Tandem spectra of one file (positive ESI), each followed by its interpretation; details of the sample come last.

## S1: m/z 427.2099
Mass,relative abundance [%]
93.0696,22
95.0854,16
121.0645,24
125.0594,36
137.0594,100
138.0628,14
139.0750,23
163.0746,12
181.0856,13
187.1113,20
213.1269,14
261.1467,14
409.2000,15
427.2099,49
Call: Composition C25H31O6+; not identified further. tR 253 s.
Peak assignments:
  427.2099 = C25H31O6+ (precursor)
  409.2000 = C25H29O5+
  213.1269 = C15H17O+
  187.1113 = C13H15O+
  181.0856 = C10H13O3+
  163.0746 = C10H11O2+
  139.0750 = C8H11O2+
  137.0594 = C8H9O2+
  125.0594 = C7H9O2+
  121.0645 = C8H9O+
  95.0854 = C7H11+
  93.0696 = C7H9+

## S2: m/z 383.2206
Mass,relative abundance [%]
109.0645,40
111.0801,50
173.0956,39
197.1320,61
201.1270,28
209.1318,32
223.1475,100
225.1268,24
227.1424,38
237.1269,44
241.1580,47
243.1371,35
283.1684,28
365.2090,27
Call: Composition C24H31O4+; not identified further. tR 291 s.
Peak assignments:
  365.2090 = C24H29O3+
  283.1684 = C19H23O2+
  243.1371 = C16H19O2+
  241.1580 = C17H21O+
  237.1269 = C17H17O+
  227.1424 = C16H19O+
  225.1268 = C16H17O+
  223.1475 = C17H19+
  209.1318 = C16H17+
  201.1270 = C14H17O+
  197.1320 = C15H17+
  173.0956 = C12H13O+
  111.0801 = C7H11O+
  109.0645 = C7H9O+

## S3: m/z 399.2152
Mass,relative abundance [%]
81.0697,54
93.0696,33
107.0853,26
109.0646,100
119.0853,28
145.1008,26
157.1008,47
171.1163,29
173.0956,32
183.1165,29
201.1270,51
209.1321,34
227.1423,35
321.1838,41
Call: Composition C24H31O5+; not identified further. tR 283 s.
Peak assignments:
  321.1838 = C22H25O2+
  227.1423 = C16H19O+
  209.1321 = C16H17+
  201.1270 = C14H17O+
  183.1165 = C14H15+
  173.0956 = C12H13O+
  171.1163 = C13H15+
  157.1008 = C12H13+
  145.1008 = C11H13+
  119.0853 = C9H11+
  109.0646 = C7H9O+
  107.0853 = C8H11+
  93.0696 = C7H9+
  81.0697 = C6H9+

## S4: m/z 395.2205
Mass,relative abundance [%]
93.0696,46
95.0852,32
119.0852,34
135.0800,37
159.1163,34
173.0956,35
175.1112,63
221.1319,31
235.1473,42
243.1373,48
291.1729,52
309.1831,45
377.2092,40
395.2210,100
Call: Composition C25H31O4+; not identified further. tR 269 s.
Peak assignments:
  395.2210 = C25H31O4+ (precursor)
  377.2092 = C25H29O3+
  309.1831 = C21H25O2+
  291.1729 = C21H23O+
  243.1373 = C16H19O2+
  235.1473 = C18H19+
  221.1319 = C17H17+
  175.1112 = C12H15O+
  173.0956 = C12H13O+
  159.1163 = C12H15+
  135.0800 = C9H11O+
  119.0852 = C9H11+
  95.0852 = C7H11+
  93.0696 = C7H9+

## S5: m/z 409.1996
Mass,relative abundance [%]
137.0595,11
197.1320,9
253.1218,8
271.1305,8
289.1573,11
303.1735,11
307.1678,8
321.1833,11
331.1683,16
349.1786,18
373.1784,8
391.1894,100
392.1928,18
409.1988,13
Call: Composition C25H29O5+; not identified further. tR 288 s.
Peak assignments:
  409.1988 = C25H29O5+ (precursor)
  391.1894 = C25H27O4+
  373.1784 = C25H25O3+
  349.1786 = C23H25O3+
  331.1683 = C23H23O2+
  321.1833 = C22H25O2+
  307.1678 = C21H23O2+
  303.1735 = C22H23O+
  289.1573 = C21H21O+
  253.1218 = C17H17O2+
  197.1320 = C15H17+
  137.0595 = C8H9O2+

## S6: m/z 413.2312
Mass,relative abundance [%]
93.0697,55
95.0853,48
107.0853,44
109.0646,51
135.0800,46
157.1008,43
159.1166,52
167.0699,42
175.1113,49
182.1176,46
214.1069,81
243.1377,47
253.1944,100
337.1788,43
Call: Composition C25H33O5+; not identified further. tR 286 s.
Peak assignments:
  337.1788 = C22H25O3+
  253.1944 = C19H25+
  243.1377 = C16H19O2+
  175.1113 = C12H15O+
  167.0699 = C9H11O3+
  159.1166 = C12H15+
  157.1008 = C12H13+
  135.0800 = C9H11O+
  109.0646 = C7H9O+
  107.0853 = C8H11+
  95.0853 = C7H11+
  93.0697 = C7H9+

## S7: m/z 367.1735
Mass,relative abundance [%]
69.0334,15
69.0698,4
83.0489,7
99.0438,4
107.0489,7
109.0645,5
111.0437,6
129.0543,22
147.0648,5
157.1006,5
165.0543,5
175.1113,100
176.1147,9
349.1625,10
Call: Composition C19H27O7+; not identified further. tR 261 s.
Peak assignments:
  349.1625 = C19H25O6+
  175.1113 = C12H15O+
  165.0543 = C9H9O3+
  157.1006 = C12H13+
  147.0648 = C6H11O4+
  129.0543 = C6H9O3+
  111.0437 = C6H7O2+
  109.0645 = C7H9O+
  107.0489 = C7H7O+
  99.0438 = C5H7O2+
  83.0489 = C5H7O+
  69.0698 = C5H9+
  69.0334 = C4H5O+

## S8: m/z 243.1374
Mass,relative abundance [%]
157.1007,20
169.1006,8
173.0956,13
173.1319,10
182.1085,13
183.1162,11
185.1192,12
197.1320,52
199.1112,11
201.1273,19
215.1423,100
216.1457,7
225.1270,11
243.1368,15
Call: Composition C16H19O2+; not identified further. May be an in-source fragment of S4. tR 267 s.
Peak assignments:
  243.1368 = C16H19O2+ (precursor)
  225.1270 = C16H17O+
  215.1423 = C15H19O+
  201.1273 = C14H17O+
  199.1112 = C14H15O+
  197.1320 = C15H17+
  183.1162 = C14H15+
  182.1085 = C14H14+•
  173.1319 = C13H17+
  173.0956 = C12H13O+
  169.1006 = C13H13+
  157.1007 = C12H13+

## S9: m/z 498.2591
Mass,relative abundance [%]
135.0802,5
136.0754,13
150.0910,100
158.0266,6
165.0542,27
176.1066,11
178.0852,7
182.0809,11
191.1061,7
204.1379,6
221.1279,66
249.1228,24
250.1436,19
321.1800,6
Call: Ion C27H36N3O6+, likely [M+H]+ of C27H35N3O6; structure open. Class: Polypeptides. tR 286 s.
Structure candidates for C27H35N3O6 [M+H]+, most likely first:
  COc1ccc(CC(N)C(=O)NC(C)C(=O)NC(Cc2ccc(OCC=C(C)C)cc2)C(=O)O)cc1 (in silico) 0.11
  something else 0.89
Peak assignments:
  321.1800 = C17H25N2O4+
  250.1436 = C14H20NO3+
  249.1228 = C13H17N2O3+
  221.1279 = C12H17N2O2+
  204.1379 = C13H18NO+
  191.1061 = C12H15O2+
  182.0809 = C9H12NO3+
  178.0852 = C10H12NO2+
  176.1066 = C11H14NO+
  165.0542 = C9H9O3+
  150.0910 = C9H12NO+
  136.0754 = C8H10NO+
  135.0802 = C9H11O+

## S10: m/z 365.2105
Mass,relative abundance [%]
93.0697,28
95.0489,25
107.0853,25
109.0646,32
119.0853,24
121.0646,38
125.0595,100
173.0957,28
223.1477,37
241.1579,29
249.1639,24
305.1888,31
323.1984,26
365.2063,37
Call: Composition C24H29O3+; not identified further. Another ion of the same compound would help confirm this. tR 292 s.
Peak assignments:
  365.2063 = C24H29O3+ (precursor)
  305.1888 = C22H25O+
  249.1639 = C19H21+
  241.1579 = C17H21O+
  223.1477 = C17H19+
  173.0957 = C12H13O+
  125.0595 = C7H9O2+
  121.0646 = C8H9O+
  119.0853 = C9H11+
  109.0646 = C7H9O+
  107.0853 = C8H11+
  95.0489 = C6H7O+
  93.0697 = C7H9+

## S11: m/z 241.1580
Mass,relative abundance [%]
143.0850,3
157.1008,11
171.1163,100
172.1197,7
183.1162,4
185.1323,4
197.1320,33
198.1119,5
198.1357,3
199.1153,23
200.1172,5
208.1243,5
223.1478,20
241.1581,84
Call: Composition C17H21O+; not identified further. tR 307 s.
Peak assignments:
  241.1581 = C17H21O+ (precursor)
  223.1478 = C17H19+
  197.1320 = C15H17+
  171.1163 = C13H15+
  157.1008 = C12H13+

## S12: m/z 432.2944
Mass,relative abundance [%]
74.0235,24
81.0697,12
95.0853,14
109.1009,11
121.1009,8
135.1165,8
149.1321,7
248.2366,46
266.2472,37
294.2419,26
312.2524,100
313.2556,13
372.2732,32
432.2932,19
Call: Ion C22H42NO7+, likely [M+H]+ of C22H41NO7; structure open. tR 300 s.
Peak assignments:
  432.2932 = C22H42NO7+ (precursor)
  372.2732 = C20H38NO5+
  312.2524 = C18H34NO3+
  294.2419 = C18H32NO2+
  266.2472 = C17H32NO+
  248.2366 = C17H30N+
  149.1321 = C11H17+
  135.1165 = C10H15+
  121.1009 = C9H13+
  109.1009 = C8H13+
  95.0853 = C7H11+
  81.0697 = C6H9+
  74.0235 = C2H4NO2+

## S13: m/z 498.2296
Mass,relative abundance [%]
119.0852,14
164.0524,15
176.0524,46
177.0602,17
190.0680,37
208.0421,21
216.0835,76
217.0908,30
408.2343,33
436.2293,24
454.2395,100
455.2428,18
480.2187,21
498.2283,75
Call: Precursor ion composition C28H36NO5S+; no structure assigned. tR 273 s.
Peak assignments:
  498.2283 = C28H36NO5S+ (precursor)
  480.2187 = C28H34NO4S+
  454.2395 = C27H36NO3S+
  436.2293 = C27H34NO2S+
  408.2343 = C26H34NOS+
  217.0908 = C13H15NS+•
  216.0835 = C13H14NS+
  208.0421 = C10H10NO2S+
  190.0680 = C11H12NS+
  177.0602 = C10H11NS+•
  176.0524 = C10H10NS+
  164.0524 = C9H10NS+
  119.0852 = C9H11+

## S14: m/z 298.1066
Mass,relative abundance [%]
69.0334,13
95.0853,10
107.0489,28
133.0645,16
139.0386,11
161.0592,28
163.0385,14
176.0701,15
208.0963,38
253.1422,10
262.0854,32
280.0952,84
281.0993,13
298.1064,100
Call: Ion C17H16NO4+, likely [M+H]+ of C17H15NO4; structure open. tR 257 s.
Peak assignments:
  298.1064 = C17H16NO4+ (precursor)
  280.0952 = C17H14NO3+
  262.0854 = C17H12NO2+
  176.0701 = C10H10NO2+
  163.0385 = C9H7O3+
  161.0592 = C10H9O2+
  139.0386 = C7H7O3+
  133.0645 = C9H9O+
  107.0489 = C7H7O+
  95.0853 = C7H11+
  69.0334 = C4H5O+

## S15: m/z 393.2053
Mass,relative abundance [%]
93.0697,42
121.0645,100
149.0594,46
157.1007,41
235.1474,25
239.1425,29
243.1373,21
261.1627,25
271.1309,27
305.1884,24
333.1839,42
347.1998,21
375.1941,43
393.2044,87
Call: Composition C25H29O4+; not identified further. tR 255 s.
Peak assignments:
  393.2044 = C25H29O4+ (precursor)
  375.1941 = C25H27O3+
  347.1998 = C24H27O2+
  333.1839 = C23H25O2+
  305.1884 = C22H25O+
  261.1627 = C20H21+
  243.1373 = C16H19O2+
  239.1425 = C17H19O+
  235.1474 = C18H19+
  157.1007 = C12H13+
  149.0594 = C9H9O2+
  121.0645 = C8H9O+
  93.0697 = C7H9+

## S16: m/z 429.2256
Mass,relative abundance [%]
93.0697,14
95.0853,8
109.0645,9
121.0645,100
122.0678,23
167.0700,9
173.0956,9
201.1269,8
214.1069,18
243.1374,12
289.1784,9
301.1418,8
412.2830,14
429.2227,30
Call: Composition C25H33O6+; not identified further. tR 266 s.
Peak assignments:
  429.2227 = C25H33O6+ (precursor)
  301.1418 = C18H21O4+
  289.1784 = C18H25O3+
  243.1374 = C16H19O2+
  201.1269 = C14H17O+
  173.0956 = C12H13O+
  167.0700 = C9H11O3+
  121.0645 = C8H9O+
  109.0645 = C7H9O+
  95.0853 = C7H11+
  93.0697 = C7H9+

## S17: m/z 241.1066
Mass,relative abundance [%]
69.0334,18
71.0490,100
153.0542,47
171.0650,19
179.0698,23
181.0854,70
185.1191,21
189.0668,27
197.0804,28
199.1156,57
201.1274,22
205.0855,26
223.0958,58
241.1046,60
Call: Unassigned. tR 271 s.

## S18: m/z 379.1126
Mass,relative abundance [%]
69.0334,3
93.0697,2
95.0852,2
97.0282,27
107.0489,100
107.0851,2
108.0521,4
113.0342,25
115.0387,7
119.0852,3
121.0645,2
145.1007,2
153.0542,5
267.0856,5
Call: Ion C17H19N2O8+, likely [M+H]+ of C17H18N2O8; structure open. tR 285 s.
Peak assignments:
  267.0856 = C13H15O6+
  153.0542 = C8H9O3+
  113.0342 = C4H5N2O2+
  107.0489 = C7H7O+
  97.0282 = C5H5O2+

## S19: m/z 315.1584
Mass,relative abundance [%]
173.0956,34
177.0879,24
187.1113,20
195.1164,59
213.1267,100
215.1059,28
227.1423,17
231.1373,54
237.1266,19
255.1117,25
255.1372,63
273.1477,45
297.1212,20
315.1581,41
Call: Composition C19H23O4+; not identified further. tR 274 s.
Peak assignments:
  315.1581 = C19H23O4+ (precursor)
  273.1477 = C17H21O3+
  255.1372 = C17H19O2+
  237.1266 = C17H17O+
  231.1373 = C15H19O2+
  227.1423 = C16H19O+
  215.1059 = C14H15O2+
  213.1267 = C15H17O+
  195.1164 = C15H15+
  187.1113 = C13H15O+
  173.0956 = C12H13O+

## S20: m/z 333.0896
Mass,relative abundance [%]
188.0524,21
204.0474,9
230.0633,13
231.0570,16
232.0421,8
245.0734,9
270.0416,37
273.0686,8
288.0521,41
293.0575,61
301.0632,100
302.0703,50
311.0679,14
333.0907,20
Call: Ion C16H17N2O4S+, likely [M+H]+ of C16H16N2O4S; structure open. tR 249 s.
Peak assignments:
  333.0907 = C16H17N2O4S+ (precursor)
  302.0703 = C15H14N2O3S+•
  301.0632 = C15H13N2O3S+
  293.0575 = C13H13N2O4S+
  273.0686 = C14H13N2O2S+
  245.0734 = C13H13N2OS+
  232.0421 = C12H10NO2S+
  230.0633 = C13H12NOS+
  204.0474 = C11H10NOS+
  188.0524 = C11H10NS+

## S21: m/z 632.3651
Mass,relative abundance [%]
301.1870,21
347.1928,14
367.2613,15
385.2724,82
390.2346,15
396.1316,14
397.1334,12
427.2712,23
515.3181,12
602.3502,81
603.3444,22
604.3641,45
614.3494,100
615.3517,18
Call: Unknown. tR 317 s.

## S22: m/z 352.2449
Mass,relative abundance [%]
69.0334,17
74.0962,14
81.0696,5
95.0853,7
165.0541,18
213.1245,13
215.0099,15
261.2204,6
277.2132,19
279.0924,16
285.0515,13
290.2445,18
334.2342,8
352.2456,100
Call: Ion C18H35NNaO4+, likely [M+Na]+ of C18H35NO4; structure open. tR 301 s.
Peak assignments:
  352.2456 = C18H35NNaO4+ (precursor)
  334.2342 = C18H33NNaO3+
  290.2445 = C17H33NNaO+
  277.2132 = C16H30NaO2+
  261.2204 = C18H29O+
  95.0853 = C7H11+
  81.0696 = C6H9+
  74.0962 = C4H12N+
  69.0334 = C4H5O+

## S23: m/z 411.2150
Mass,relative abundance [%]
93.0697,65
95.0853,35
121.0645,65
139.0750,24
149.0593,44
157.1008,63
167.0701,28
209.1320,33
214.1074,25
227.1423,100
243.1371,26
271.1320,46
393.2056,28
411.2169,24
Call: Composition C25H31O5+; not identified further. tR 273 s.
Peak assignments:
  411.2169 = C25H31O5+ (precursor)
  393.2056 = C25H29O4+
  271.1320 = C17H19O3+
  243.1371 = C16H19O2+
  227.1423 = C16H19O+
  209.1320 = C16H17+
  167.0701 = C9H11O3+
  157.1008 = C12H13+
  149.0593 = C9H9O2+
  139.0750 = C8H11O2+
  121.0645 = C8H9O+
  95.0853 = C7H11+
  93.0697 = C7H9+

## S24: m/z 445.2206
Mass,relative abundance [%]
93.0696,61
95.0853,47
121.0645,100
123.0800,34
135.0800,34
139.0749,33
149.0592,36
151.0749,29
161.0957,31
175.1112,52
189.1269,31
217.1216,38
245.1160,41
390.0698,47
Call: Composition C25H33O7+; not identified further. tR 267 s.
Peak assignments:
  245.1160 = C15H17O3+
  217.1216 = C14H17O2+
  189.1269 = C13H17O+
  175.1112 = C12H15O+
  161.0957 = C11H13O+
  151.0749 = C9H11O2+
  149.0592 = C9H9O2+
  139.0749 = C8H11O2+
  135.0800 = C9H11O+
  123.0800 = C8H11O+
  121.0645 = C8H9O+
  95.0853 = C7H11+
  93.0696 = C7H9+

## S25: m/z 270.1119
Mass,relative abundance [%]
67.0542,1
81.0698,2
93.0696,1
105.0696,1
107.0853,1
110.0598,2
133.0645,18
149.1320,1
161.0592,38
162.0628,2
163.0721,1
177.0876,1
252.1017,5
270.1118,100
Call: Ion C16H16NO3+, likely [M+H]+ of C16H15NO3; structure open. Class: Cinnamic acids and derivatives. tR 270 s.
Peak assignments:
  270.1118 = C16H16NO3+ (precursor)
  252.1017 = C16H14NO2+
  161.0592 = C10H9O2+
  133.0645 = C9H9O+
  110.0598 = C6H8NO+
  81.0698 = C6H9+

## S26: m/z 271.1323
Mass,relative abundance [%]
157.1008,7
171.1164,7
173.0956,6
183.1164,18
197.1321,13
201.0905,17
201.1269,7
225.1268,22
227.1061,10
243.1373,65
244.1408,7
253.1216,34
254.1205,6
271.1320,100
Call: Composition C17H19O3+; not identified further. tR 257 s.
Peak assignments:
  271.1320 = C17H19O3+ (precursor)
  253.1216 = C17H17O2+
  243.1373 = C16H19O2+
  227.1061 = C15H15O2+
  225.1268 = C16H17O+
  201.1269 = C14H17O+
  201.0905 = C13H13O2+
  197.1321 = C15H17+
  183.1164 = C14H15+
  173.0956 = C12H13O+
  171.1164 = C13H15+
  157.1008 = C12H13+

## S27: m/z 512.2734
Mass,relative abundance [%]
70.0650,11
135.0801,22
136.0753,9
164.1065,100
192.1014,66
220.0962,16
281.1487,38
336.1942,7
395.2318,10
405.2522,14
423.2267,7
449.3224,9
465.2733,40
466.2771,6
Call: Ion C28H38N3O6+, likely [M+H]+ of C28H37N3O6; structure open. tR 283 s.
Peak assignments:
  423.2267 = C25H31N2O4+
  405.2522 = C26H33N2O2+
  395.2318 = C24H31N2O3+
  336.1942 = C22H26NO2+
  281.1487 = C14H21N2O4+
  220.0962 = C12H14NO3+
  192.1014 = C11H14NO2+
  164.1065 = C10H14NO+
  136.0753 = C8H10NO+
  135.0801 = C9H11O+
  70.0650 = C4H8N+

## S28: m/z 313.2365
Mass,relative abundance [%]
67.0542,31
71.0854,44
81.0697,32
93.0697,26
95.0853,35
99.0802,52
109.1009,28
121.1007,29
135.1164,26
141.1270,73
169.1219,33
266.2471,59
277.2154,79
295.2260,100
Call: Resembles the [M+H-H2O]+ spectrum of FA 18:1;O2 (m/z 297.2424); the precursor differs by +O. That gives C18H33O4+. The formula is firmer than the structure. tR 302 s.
Peak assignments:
  295.2260 = C18H31O3+
  277.2154 = C18H29O2+
  169.1219 = C10H17O2+
  135.1164 = C10H15+
  121.1007 = C9H13+
  109.1009 = C8H13+
  99.0802 = C6H11O+
  95.0853 = C7H11+
  93.0697 = C7H9+
  81.0697 = C6H9+
  71.0854 = C5H11+
  67.0542 = C5H7+

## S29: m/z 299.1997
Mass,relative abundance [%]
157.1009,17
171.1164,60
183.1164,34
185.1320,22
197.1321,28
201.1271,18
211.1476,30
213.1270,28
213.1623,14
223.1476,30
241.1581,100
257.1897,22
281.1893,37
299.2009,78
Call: Composition C20H27O2+; not identified further. tR 313 s.
Peak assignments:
  299.2009 = C20H27O2+ (precursor)
  281.1893 = C20H25O+
  257.1897 = C18H25O+
  241.1581 = C17H21O+
  223.1476 = C17H19+
  213.1623 = C16H21+
  213.1270 = C15H17O+
  211.1476 = C16H19+
  201.1271 = C14H17O+
  197.1321 = C15H17+
  185.1320 = C14H17+
  183.1164 = C14H15+
  171.1164 = C13H15+
  157.1009 = C12H13+

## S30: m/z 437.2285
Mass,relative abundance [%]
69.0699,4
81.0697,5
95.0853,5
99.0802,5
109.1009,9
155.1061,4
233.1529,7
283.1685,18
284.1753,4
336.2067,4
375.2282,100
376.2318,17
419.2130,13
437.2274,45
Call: Ion C25H34NaO5+, likely [M+Na]+ of C25H34O5; structure open. tR 322 s.
Peak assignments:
  437.2274 = C25H34NaO5+ (precursor)
  375.2282 = C24H32NaO2+
  283.1685 = C19H23O2+
  233.1529 = C15H21O2+
  109.1009 = C8H13+
  99.0802 = C6H11O+
  95.0853 = C7H11+
  81.0697 = C6H9+

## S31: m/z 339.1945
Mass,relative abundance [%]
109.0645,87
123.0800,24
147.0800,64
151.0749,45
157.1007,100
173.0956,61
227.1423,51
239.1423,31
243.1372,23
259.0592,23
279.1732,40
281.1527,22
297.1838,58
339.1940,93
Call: Composition C22H27O3+; not identified further. tR 272 s.
Peak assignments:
  339.1940 = C22H27O3+ (precursor)
  297.1838 = C20H25O2+
  281.1527 = C19H21O2+
  279.1732 = C20H23O+
  243.1372 = C16H19O2+
  239.1423 = C17H19O+
  227.1423 = C16H19O+
  173.0956 = C12H13O+
  157.1007 = C12H13+
  151.0749 = C9H11O2+
  147.0800 = C10H11O+
  123.0800 = C8H11O+
  109.0645 = C7H9O+

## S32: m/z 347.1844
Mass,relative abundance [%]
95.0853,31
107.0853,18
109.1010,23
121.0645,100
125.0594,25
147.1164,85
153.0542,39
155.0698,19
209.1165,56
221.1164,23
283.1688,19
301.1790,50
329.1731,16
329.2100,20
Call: Composition C20H27O5+; not identified further. tR 313 s.
Peak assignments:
  329.1731 = C20H25O4+
  301.1790 = C19H25O3+
  283.1688 = C19H23O2+
  221.1164 = C13H17O3+
  209.1165 = C12H17O3+
  155.0698 = C8H11O3+
  153.0542 = C8H9O3+
  147.1164 = C11H15+
  125.0594 = C7H9O2+
  121.0645 = C8H9O+
  109.1010 = C8H13+
  107.0853 = C8H11+
  95.0853 = C7H11+

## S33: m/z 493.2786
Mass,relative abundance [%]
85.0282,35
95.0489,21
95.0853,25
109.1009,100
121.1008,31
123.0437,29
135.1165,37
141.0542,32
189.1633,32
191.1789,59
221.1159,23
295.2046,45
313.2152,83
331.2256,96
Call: Ion C27H41O8+, likely [M+H]+ of C27H40O8; structure open. tR 307 s.
Peak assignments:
  331.2256 = C21H31O3+
  313.2152 = C21H29O2+
  295.2046 = C21H27O+
  221.1159 = C13H17O3+
  191.1789 = C14H23+
  189.1633 = C14H21+
  141.0542 = C7H9O3+
  135.1165 = C10H15+
  123.0437 = C7H7O2+
  121.1008 = C9H13+
  109.1009 = C8H13+
  95.0853 = C7H11+
  95.0489 = C6H7O+
  85.0282 = C4H5O2+

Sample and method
Sample origin: Alternaria
MS platform: Q Exactive
Study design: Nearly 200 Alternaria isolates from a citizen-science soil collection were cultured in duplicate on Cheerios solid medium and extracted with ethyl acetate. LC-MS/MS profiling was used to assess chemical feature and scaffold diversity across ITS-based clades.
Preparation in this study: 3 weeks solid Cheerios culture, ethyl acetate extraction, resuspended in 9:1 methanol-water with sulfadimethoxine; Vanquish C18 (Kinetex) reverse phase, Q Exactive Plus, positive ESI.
Time: 3 weeks
Material: fungal culture extract
Extract: ethyl acetate
Method: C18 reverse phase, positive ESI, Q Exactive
Title: Chemical and Genetic Fungal Diversity
Keywords: LCMS, ALTERNARIA
